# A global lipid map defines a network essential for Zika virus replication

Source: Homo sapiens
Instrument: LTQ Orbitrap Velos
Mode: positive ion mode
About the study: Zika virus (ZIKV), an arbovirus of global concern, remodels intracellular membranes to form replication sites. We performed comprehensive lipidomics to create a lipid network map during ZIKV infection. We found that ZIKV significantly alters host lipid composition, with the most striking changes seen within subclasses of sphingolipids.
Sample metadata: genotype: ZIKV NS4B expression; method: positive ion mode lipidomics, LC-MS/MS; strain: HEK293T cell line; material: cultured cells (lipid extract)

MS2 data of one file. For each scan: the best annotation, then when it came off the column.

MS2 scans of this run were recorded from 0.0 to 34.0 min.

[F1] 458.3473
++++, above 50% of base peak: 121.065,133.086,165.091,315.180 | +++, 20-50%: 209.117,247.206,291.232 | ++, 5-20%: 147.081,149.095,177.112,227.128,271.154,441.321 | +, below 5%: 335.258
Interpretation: Likely formula C25H44O6 ([M+NH4]+, ion C25H48NO6+). Observed at 7.2 min.
Structure candidates for C25H44O6 [M+NH4]+, most likely first: CCCCCCC(C)(C)c1ccc(OCCOCCOCCOCCOCCO)cc1 (0.43); CCCCCCCCCc1ccc(OCCOCCOCCOCCOCCO)cc1 (0.11); CCCCCC(C)(CC)c1ccc(OCCOCCOCCOCCOCCO)cc1 (0.04); CCC(C)CCC(CC)c1ccc(OCCOCCOCCOCCOCCO)cc1 (0.04); not listed (0.38)

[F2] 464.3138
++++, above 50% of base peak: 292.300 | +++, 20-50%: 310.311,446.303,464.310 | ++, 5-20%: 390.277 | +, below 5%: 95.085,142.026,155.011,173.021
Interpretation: [M+H]+ of LPE O-18:2, C23H46NO6P. Observed at 8.9 min.

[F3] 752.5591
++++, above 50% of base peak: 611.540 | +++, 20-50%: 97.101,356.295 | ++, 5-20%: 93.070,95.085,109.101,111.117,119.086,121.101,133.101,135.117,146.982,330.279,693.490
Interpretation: [M+H]+ of PE O-38:5, C43H78NO7P. Observed at 21.0 min.

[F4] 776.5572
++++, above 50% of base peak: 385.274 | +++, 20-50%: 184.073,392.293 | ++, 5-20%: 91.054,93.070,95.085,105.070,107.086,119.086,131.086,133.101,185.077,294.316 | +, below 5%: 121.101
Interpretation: Composition C45H79NO7P+; not identified further. Observed at 21.9 min.

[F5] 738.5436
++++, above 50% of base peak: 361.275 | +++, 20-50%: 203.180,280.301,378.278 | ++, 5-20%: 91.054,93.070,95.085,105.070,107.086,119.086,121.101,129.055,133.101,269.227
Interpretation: Composition C42H77NO7P+; not identified further. Observed at 21.6 min.

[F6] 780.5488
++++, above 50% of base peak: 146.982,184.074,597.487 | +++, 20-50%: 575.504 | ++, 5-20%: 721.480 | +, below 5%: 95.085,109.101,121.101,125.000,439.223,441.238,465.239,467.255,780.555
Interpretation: Likely formula C42H80NO8P ([M+Na]+, ion C42H80NNaO8P+). Observed at 19.5 min.

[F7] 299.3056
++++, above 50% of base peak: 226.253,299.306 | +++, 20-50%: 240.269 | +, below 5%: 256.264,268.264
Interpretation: Likely formula C18H38N2O ([M+H]+, ion C18H39N2O+). Observed at 8.3 min.

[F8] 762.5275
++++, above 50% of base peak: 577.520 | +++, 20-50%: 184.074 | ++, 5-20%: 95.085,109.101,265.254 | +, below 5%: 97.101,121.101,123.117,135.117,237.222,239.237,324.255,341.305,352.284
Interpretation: Lipid: PS 34:1 (C40H76NO10P, [M+H]+). Observed at 17.7 min.

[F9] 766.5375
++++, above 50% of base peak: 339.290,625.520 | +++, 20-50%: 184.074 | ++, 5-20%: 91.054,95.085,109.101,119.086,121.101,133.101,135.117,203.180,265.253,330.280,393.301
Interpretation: Composition C43H77NO8P+; not identified further. Observed at 19.8 min.

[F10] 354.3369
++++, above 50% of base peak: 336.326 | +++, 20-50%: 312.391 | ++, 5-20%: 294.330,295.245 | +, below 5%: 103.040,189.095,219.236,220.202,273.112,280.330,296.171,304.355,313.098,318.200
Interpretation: Composition C22H44NO2+; not identified further. Observed at 10.2 min.

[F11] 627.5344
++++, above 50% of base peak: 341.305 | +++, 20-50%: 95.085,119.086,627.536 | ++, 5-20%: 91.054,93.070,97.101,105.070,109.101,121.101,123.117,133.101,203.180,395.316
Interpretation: Composition C41H71O4+; not identified further. Observed at 17.6 min.

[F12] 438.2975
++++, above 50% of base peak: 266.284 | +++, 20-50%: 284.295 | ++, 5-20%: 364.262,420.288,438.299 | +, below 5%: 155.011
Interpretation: C21H44NO6P, seen as [M+H]+: LPE O-16:1. Observed at 8.7 min.

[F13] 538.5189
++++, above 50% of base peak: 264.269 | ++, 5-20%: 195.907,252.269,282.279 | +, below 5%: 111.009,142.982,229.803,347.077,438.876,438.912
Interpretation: Cer 18:1;O2/16:0, C34H67NO3, [M+H]+; ceramide by its class-specific fragments. Observed at 21.2 min.

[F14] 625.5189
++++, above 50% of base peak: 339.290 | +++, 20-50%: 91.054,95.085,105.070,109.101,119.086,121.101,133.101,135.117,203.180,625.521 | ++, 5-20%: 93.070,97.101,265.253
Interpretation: Composition C41H69O4+; not identified further. Observed at 15.7 min.

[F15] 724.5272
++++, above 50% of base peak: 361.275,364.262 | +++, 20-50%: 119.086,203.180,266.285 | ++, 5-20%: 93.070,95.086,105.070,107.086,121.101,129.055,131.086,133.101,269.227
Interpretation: Composition C41H75NO7P+; not identified further. Observed at 20.6 min.

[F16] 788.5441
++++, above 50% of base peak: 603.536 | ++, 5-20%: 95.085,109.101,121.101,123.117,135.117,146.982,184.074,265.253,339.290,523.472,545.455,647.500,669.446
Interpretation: Composition C42H79NO10P+; not identified further. Observed at 18.6 min.

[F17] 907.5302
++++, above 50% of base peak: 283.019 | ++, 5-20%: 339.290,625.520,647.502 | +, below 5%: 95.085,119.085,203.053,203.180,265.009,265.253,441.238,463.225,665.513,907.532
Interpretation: Likely formula C47H81O13P ([M+Na]+, ion C47H81NaO13P+). Observed at 15.8 min.

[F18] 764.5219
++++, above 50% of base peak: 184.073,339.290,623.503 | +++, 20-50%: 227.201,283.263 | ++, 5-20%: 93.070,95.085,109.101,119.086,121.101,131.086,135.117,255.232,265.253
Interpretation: Composition C43H75NO8P+; not identified further. Observed at 18.5 min.

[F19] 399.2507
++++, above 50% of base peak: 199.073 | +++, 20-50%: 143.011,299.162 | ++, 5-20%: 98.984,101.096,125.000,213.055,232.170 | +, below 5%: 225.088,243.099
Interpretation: Formula C18H39O7P, ion [M+H]+. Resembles Tri(butoxyethyl)phosphate (O=P(OCCOCCCC)(OCCOCCCC)OCCOCCCC) but not peak for peak; possibly an isomer. Observed at 6.1 min.

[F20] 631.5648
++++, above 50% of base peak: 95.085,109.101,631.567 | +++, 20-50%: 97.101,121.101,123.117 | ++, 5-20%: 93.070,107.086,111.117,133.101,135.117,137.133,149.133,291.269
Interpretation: Ion formula probably C41H75O4+. Observed at 19.5 min.

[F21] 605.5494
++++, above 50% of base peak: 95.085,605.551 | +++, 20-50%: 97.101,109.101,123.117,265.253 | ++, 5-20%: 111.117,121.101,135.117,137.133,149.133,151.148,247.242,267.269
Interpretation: Likely formula C39H74O5 ([M+H-H2O]+, ion C39H73O4+). Observed at 19.0 min.

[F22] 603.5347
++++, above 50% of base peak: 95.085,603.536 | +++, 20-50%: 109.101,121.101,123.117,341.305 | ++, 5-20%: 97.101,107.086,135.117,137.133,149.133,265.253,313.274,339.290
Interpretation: Composition C39H71O4+; not identified further. Class: Glycerolipids. Observed at 18.0 min.

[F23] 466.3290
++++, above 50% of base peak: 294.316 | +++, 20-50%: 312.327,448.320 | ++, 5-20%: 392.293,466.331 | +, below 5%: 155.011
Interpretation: Likely formula C23H48NO6P ([M+H]+, ion C23H49NO6P+). Observed at 10.6 min.

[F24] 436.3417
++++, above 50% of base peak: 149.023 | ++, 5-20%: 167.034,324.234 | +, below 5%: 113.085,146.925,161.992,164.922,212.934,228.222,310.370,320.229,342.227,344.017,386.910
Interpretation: Composition C26H46NO4+; not identified further. Observed at 12.0 min.
Structure candidates for C26H42O4 [M+NH4]+, most likely first: Dinonyl phthalate, CCCCCCCCCOC(=O)c1ccccc1C(=O)OCCCCCCCCC (0.09); 2-octadecoxycarbonylbenzoic acid, CCCCCCCCCCCCCCCCCCOC(=O)c1ccccc1C(=O)O (0.05); Octyl decyl phthalate, CCCCCCCCCCOC(=O)c1ccccc1C(=O)OCCCCCCCC (0.03); 2-(16-methylheptadecan-7-yloxycarbonyl)benzoic acid, CCCCCCC(CCCCCCCCC(C)C)OC(=O)c1ccccc1C(=O)O (0.03); not listed (0.80)

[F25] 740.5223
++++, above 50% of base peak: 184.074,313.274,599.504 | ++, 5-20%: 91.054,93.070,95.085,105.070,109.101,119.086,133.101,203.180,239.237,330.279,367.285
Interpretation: Composition C41H75NO8P+; not identified further. Class: Glycerophospholipids. Observed at 19.6 min.

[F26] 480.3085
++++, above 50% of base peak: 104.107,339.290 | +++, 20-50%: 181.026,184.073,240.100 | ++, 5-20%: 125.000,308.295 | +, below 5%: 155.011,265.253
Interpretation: Composition C23H47NO7P+; not identified further. Class: Glycerophospholipids. Observed at 8.3 min.
